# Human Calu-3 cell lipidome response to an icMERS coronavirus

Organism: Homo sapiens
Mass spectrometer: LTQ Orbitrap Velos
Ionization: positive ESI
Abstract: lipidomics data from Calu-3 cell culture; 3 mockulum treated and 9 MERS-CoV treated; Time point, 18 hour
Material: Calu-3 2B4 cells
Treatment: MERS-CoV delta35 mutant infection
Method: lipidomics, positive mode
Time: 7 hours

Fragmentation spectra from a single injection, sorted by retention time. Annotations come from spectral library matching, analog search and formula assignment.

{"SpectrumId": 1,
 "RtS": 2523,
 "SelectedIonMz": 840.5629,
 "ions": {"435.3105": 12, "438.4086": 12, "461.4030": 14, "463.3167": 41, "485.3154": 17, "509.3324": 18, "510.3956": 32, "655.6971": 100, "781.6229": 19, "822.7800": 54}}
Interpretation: No confident match or formula.

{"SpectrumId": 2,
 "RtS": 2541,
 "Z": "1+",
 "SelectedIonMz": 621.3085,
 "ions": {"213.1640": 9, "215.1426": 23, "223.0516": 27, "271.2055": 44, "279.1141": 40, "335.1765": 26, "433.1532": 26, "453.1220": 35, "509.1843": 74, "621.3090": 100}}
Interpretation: Fragment formulas: 509.1843 C25H35O7P2+, 453.1220 C21H27O7P2+, 279.1141 C15H20O3P+, 271.2055 C19H27O+. C33H51O7P2+; most likely C33H50O7P2 as [M+H]+. No structure assigned. Estimated probability 0.96.
Candidates for C33H50O7P2 [M+H]+, with the chance of each: CC(C)(C)c1ccc(OP2OCC3(CO2)COP(=O)(Oc2ccc(C(C)(C)C)cc2C(C)(C)C)OC3)c(C(C)(C)C)c1: 30%; CC(C)(C)c1ccc(OP2(=O)OCC3(CO2)COP(=O)(c2ccc(C(C)(C)C)cc2C(C)(C)C)OC3)c(C(C)(C)C)c1 (in silico): 4%; other: 66%

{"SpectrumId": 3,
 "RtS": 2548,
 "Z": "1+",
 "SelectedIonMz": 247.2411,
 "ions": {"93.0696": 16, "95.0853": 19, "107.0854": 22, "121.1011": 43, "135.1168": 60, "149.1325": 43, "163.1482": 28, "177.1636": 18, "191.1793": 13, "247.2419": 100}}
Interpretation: Fragment formulas: 163.1482 C12H19+, 149.1325 C11H17+, 135.1168 C10H15+, 121.1011 C9H13+. The ion is C18H31+. Estimated probability 1.00.

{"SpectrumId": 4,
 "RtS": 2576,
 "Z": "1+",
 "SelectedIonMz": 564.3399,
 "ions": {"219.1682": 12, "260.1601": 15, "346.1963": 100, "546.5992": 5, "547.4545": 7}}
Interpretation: Unassigned.

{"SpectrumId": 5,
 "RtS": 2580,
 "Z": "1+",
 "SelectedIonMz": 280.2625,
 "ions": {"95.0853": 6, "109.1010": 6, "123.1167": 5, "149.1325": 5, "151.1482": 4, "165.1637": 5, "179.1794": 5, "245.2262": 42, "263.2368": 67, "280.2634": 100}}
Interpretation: Assigned ions: 263.2368 C18H31O+, 245.2262 C18H29+, 179.1794 C13H23+, 165.1637 C12H21+, 109.1010 C8H13+, 95.0853 C7H11+. The ion is C18H34NO+. Likely class: Fatty Acyls. Estimated probability 1.00.

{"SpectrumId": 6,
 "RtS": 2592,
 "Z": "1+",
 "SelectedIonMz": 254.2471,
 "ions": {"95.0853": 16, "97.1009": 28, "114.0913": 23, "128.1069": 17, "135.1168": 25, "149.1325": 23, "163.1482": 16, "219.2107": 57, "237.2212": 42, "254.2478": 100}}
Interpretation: Assigned ions: 237.2212 C16H29O+, 219.2107 C16H27+, 135.1168 C10H15+, 128.1069 C7H14NO+, 114.0913 C6H12NO+, 97.1009 C7H13+. C16H32NO+; most likely C16H31NO as [M+H]+. No structure assigned. Likely class: Fatty Acyls. Estimated probability 0.91.

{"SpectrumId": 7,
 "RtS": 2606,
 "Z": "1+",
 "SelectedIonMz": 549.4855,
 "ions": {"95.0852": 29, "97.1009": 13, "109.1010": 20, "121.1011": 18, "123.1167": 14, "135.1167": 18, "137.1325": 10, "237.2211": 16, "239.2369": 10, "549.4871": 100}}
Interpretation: Main product ions: 121.1011 C9H13+, 109.1010 C8H13+, 95.0852 C7H11+. The ion is C35H65O4+. Likely class: Glycerolipids. Estimated probability 0.99.

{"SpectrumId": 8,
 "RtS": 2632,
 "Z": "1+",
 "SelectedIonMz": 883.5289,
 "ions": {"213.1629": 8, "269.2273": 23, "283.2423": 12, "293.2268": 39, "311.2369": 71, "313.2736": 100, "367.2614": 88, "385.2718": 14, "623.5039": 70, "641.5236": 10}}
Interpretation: Assigned ions: 623.5039 C41H67O4+, 367.2614 C18H40O5P+, 313.2736 C19H37O3+, 311.2369 C22H31O+. Lipid PI 38:6 (C47H79O13P, [M+H]+); chains and positions are not fixed. Estimated probability 0.94.

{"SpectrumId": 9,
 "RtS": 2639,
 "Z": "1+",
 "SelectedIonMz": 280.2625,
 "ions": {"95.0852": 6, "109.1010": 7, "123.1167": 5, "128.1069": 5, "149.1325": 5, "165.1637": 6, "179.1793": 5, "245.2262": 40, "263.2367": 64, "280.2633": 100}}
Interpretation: The ion is C18H34NO+. Estimated probability 1.00.

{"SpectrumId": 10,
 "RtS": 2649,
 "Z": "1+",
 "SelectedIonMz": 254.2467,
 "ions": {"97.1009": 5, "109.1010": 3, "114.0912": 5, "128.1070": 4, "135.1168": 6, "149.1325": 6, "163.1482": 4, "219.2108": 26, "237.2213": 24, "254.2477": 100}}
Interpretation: Peaks explained: 237.2213 C16H29O+, 219.2108 C16H27+. C16H32NO+; most likely C16H31NO as [M+H]+. No structure assigned. Likely class: Fatty Acyls. Estimated probability 0.91.

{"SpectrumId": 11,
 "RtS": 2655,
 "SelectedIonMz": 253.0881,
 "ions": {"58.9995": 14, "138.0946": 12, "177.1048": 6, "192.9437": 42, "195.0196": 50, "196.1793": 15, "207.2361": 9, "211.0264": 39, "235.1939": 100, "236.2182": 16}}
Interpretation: Unassigned.

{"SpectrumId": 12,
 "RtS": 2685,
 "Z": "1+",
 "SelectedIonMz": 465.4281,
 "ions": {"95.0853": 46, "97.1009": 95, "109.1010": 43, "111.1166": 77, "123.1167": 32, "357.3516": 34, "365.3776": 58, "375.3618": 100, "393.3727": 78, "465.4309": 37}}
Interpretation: Best ion formula, uncertain: C30H57O3+. Estimated probability 0.58.

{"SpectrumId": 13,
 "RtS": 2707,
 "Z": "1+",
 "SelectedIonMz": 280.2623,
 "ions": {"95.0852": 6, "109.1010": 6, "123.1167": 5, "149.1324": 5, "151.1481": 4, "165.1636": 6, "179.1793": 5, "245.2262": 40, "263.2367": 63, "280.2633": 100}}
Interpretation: Main product ions: 263.2367 C18H31O+, 245.2262 C18H29+. The ion is C18H34NO+. Likely class: Fatty Acyls. Estimated probability 1.00.

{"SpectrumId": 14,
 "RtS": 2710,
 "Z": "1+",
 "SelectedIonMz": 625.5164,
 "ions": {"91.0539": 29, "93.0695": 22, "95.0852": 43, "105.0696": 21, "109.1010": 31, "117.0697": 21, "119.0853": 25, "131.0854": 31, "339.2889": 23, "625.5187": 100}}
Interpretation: Assigned ions: 339.2889 C21H39O3+, 131.0854 C10H11+, 119.0853 C9H11+, 109.1010 C8H13+, 95.0852 C7H11+, 91.0539 C7H7+. C41H69O4+; most likely C41H70O5 as [M+H-H2O]+. No structure assigned. Likely class: Glycerolipids. Estimated probability 0.98.

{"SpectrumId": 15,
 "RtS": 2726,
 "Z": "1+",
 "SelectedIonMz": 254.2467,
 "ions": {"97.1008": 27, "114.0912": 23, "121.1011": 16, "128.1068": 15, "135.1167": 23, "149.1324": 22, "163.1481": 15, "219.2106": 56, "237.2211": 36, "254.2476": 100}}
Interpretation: Assigned ions: 237.2211 C16H29O+, 219.2106 C16H27+, 97.1008 C7H13+. C16H32NO+; most likely C16H31NO as [M+H]+. No structure assigned. Likely class: Fatty Acyls. Estimated probability 0.91.

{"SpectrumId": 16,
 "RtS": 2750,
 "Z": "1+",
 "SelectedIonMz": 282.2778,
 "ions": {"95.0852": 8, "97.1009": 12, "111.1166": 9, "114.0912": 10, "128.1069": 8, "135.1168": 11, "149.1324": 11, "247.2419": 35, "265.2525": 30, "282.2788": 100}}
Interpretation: Fragments: 265.2525 C18H33O+, 247.2419 C18H31+, 149.1324 C11H17+, 135.1168 C10H15+, 114.0912 C6H12NO+, 97.1009 C7H13+. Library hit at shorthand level: FA 18:1 amide | C18H35NO | [M+H]+.

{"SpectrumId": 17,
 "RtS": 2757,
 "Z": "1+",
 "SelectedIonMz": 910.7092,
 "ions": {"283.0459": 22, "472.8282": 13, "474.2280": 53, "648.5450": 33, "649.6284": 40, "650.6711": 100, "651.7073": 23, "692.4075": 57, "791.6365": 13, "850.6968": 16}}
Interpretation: Unassigned.

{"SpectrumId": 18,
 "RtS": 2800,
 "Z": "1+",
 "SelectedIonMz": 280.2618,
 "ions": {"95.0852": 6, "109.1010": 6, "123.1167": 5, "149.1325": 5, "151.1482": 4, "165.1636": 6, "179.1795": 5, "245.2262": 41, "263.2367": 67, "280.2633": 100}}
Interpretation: Fragments: 263.2367 C18H31O+, 245.2262 C18H29+. The ion is C18H34NO+. Estimated probability 1.00.

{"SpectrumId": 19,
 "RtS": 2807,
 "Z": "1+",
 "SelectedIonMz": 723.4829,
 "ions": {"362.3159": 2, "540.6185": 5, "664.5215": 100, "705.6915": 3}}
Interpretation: Not annotated.

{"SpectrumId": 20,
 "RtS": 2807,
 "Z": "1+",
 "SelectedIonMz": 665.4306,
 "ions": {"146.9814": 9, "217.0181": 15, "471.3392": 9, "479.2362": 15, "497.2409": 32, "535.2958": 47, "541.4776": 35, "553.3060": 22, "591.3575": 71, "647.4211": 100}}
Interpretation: Unassigned.

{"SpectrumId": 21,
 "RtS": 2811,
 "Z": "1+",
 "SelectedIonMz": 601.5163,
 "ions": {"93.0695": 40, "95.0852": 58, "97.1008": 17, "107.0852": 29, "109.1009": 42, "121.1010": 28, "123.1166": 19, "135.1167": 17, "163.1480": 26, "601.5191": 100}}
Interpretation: Peaks explained: 109.1009 C8H13+, 95.0852 C7H11+, 93.0695 C7H9+. C39H69O4+; most likely C39H70O5 as [M+H-H2O]+. No structure assigned. Likely class: Glycerolipids. Estimated probability 0.96.

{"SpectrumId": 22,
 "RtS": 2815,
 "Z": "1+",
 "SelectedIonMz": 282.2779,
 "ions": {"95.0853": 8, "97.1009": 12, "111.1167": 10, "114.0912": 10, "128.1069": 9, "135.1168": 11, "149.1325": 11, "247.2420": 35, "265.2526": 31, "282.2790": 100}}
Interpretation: The precursor loses H3N (ammonia) to 265.2526. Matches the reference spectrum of FA 18:1 amide: C18H35NO, ion [M+H]+.

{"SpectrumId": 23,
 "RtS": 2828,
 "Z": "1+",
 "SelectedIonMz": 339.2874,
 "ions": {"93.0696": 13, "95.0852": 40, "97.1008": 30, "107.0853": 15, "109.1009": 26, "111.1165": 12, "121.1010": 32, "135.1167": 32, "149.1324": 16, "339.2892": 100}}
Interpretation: Fragments: 135.1167 C10H15+, 121.1010 C9H13+, 95.0852 C7H11+. The ion is C21H39O3+. May be an in-source fragment. Estimated probability 1.00.

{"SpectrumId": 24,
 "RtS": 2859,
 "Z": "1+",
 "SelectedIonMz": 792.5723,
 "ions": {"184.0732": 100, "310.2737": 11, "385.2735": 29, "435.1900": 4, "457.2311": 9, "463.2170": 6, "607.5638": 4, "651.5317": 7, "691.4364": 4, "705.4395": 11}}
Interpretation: Assigned ions: 385.2735 C25H37O3+, 310.2737 C19H36NO2+, 184.0732 C5H15NO4P+. C42H83NO10P+; most likely C42H82NO10P as [M+H]+. No structure assigned. Likely class: Glycerophospholipids. Estimated probability 0.96.

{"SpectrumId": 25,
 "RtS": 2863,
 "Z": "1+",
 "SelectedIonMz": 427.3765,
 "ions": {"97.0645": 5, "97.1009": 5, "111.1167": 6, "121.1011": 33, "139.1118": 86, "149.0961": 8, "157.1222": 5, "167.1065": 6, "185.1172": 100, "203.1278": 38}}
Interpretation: Fragment formulas: 203.1278 C10H19O4+, 185.1172 C10H17O3+, 149.0961 C10H13O+, 139.1118 C9H15O+, 121.1011 C9H13+, 111.1167 C8H15+. C26H51O4+; most likely C26H50O4 as [M+H]+. No structure assigned. Likely class: Fatty Acyls. Estimated probability 1.00.
Candidates for C26H50O4 [M+H]+, with the chance of each: bis (2ethylhexyl) sebacate, CCCCC(CC)COC(=O)CCCCCCCCC(=O)OCC(CC)CCCC: 22%; Dioctyl sebacate, CCCCCCCCOC(=O)CCCCCCCCC(=O)OCCCCCCCC: 9%; other: 69%

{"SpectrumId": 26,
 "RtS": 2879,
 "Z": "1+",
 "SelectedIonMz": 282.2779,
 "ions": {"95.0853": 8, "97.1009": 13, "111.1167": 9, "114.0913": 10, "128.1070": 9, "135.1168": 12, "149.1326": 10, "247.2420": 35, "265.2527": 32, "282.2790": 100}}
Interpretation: The precursor loses H3N (ammonia) to 265.2527. Lipid FA 18:1 amide (C18H35NO, [M+H]+), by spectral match. Class: fatty acid amide.

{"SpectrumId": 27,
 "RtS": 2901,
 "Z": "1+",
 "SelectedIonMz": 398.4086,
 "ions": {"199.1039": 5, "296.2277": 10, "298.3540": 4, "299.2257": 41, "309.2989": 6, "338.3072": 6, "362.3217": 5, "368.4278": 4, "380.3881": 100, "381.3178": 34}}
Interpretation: No confident match or formula.

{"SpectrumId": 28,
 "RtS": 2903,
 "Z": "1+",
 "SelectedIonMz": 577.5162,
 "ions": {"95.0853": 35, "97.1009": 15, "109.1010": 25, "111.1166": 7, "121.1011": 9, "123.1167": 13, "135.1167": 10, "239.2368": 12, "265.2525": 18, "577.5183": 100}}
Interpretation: The ion is C37H69O4+. Likely class: Glycerolipids. Estimated probability 1.00.

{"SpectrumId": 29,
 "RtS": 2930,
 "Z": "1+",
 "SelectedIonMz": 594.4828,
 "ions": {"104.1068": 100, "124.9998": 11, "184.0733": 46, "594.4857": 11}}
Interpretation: Peaks explained: 184.0733 C5H15NO4P+, 124.9998 C2H6O4P+, 104.1068 C5H14NO+. The ion is C32H69NO6P+. Likely class: Glycerophospholipids. Estimated probability 1.00.

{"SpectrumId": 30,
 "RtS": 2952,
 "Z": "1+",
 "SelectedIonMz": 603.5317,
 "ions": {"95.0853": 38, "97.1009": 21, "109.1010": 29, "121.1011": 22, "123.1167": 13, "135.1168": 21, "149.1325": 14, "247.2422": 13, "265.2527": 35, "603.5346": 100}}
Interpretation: Assigned ions: 265.2527 C18H33O+, 109.1010 C8H13+, 95.0853 C7H11+. C39H71O4+; most likely C39H72O5 as [M+H-H2O]+. No structure assigned. Likely class: Glycerolipids. Estimated probability 0.96.

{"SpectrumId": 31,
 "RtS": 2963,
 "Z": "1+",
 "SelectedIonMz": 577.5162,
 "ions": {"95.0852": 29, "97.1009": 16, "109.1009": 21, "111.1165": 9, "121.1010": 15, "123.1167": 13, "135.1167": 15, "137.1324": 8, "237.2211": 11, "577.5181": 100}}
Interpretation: Fragments: 135.1167 C10H15+, 109.1009 C8H13+, 97.1009 C7H13+, 95.0852 C7H11+. The ion is C37H69O4+. Likely class: Glycerolipids. Estimated probability 1.00.

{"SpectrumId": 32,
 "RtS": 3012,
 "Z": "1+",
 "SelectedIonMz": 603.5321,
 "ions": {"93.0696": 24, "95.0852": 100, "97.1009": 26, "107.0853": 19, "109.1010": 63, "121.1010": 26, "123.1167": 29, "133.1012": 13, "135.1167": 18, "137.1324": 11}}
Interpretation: Main product ions: 123.1167 C9H15+, 121.1010 C9H13+, 109.1010 C8H13+, 97.1009 C7H13+, 95.0852 C7H11+, 93.0696 C7H9+. C39H71O4+; most likely C39H72O5 as [M+H-H2O]+. No structure assigned. Likely class: Glycerolipids. Estimated probability 0.91.

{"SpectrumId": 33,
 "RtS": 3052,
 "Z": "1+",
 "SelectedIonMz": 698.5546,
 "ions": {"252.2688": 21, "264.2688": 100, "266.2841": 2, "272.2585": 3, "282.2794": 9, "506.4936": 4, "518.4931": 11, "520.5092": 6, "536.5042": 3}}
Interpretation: Main product ions: 264.2688 C18H34N+, 252.2688 C17H34N+. Lipid: HexCer 18:1;O2/16:1 (C40H75NO8, [M+H]+).

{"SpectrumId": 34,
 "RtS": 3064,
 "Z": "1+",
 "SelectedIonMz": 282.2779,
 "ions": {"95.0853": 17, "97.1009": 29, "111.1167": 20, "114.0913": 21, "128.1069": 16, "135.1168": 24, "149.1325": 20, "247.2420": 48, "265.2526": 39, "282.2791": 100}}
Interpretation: Losses: H3N (ammonia) to 265.2526. FA 18:1 amide, C18H35NO, [M+H]+ (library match). Double-bond position and branching are not determined.

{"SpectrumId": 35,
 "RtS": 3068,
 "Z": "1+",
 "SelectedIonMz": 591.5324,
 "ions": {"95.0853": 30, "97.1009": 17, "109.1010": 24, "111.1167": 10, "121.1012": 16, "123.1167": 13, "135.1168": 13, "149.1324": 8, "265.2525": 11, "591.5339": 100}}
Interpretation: Main product ions: 109.1010 C8H13+, 97.1009 C7H13+, 95.0853 C7H11+. The ion is C38H71O4+. Likely class: Glycerolipids. Estimated probability 1.00.

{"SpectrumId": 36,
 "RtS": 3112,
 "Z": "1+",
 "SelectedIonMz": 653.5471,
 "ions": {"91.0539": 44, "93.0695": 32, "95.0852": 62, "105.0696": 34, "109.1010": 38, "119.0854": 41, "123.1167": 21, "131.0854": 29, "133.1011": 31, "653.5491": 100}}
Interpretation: Fragments: 119.0854 C9H11+, 109.1010 C8H13+, 95.0852 C7H11+, 91.0539 C7H7+. The ion is C43H73O4+. Likely class: Glycerolipids. Estimated probability 0.98.

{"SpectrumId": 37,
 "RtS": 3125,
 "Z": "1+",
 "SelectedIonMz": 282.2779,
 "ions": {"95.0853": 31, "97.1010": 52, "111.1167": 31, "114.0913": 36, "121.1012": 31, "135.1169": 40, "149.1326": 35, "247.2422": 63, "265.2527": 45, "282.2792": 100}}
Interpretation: Losses: H3N (ammonia) to 265.2527. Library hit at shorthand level: FA 18:1 amide | C18H35NO | [M+H]+. The chain is known only by its carbons and double bonds. Compound class: fatty acid amide.

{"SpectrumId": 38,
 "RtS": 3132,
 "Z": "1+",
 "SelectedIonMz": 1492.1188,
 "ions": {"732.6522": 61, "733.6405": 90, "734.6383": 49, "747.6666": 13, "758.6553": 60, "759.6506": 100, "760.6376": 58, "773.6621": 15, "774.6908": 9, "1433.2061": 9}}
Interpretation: No annotation.
